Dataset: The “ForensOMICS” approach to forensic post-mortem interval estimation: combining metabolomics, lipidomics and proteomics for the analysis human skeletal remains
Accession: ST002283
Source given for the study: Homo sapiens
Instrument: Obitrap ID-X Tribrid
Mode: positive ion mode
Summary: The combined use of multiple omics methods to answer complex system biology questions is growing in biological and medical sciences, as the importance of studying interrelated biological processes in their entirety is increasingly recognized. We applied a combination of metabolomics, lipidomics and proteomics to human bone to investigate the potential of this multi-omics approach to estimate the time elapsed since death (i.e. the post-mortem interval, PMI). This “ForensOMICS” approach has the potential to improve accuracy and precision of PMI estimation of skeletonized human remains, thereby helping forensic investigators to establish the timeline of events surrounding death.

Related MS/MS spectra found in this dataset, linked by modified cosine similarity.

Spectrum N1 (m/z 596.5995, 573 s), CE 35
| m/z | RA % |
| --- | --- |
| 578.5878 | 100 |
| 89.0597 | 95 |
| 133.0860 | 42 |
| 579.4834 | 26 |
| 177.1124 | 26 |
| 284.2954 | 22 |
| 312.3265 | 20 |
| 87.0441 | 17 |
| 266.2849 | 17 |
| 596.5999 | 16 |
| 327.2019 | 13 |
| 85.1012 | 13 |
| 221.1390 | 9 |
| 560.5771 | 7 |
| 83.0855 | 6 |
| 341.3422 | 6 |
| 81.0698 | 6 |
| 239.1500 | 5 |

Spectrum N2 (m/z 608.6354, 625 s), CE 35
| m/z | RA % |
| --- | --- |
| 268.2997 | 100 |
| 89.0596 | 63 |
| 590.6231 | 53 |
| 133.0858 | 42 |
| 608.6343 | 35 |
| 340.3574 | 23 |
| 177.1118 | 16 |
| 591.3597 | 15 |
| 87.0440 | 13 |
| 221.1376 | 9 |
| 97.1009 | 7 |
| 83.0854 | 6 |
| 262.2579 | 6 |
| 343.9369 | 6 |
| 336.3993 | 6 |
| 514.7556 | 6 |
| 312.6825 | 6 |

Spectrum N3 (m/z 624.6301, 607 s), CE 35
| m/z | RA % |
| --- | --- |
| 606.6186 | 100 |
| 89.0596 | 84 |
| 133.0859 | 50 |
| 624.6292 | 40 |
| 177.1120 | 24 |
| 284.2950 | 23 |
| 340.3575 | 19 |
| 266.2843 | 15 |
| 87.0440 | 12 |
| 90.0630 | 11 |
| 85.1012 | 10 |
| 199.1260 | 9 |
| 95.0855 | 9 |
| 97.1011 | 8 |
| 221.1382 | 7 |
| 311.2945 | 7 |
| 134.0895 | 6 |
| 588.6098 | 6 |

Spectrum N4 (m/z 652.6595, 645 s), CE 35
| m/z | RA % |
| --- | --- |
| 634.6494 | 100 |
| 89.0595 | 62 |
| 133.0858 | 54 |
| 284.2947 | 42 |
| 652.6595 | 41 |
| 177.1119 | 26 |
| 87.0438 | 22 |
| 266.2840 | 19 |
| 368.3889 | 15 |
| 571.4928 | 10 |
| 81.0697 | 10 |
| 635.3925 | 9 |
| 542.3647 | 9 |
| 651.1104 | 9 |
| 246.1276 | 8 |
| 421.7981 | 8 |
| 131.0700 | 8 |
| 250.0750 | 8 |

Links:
N1 to N3: +28.0305, +C2H4
N1 to N4: +56.0600, +C4H8
N2 to N3: +15.9946, +O

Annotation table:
N1: Ion C38H78NO3+, likely [M+H]+ of C38H77NO3; structure open.
N3: Ion C40H82NO3+, likely [M+H]+ of C40H81NO3; structure open. Likely class: Sphingolipids.
N4: Ion C42H86NO3+, likely [M+H]+ of C42H85NO3; structure open.
N2: Ion C40H82NO2+, likely [M+H]+ of C40H81NO2; structure open.
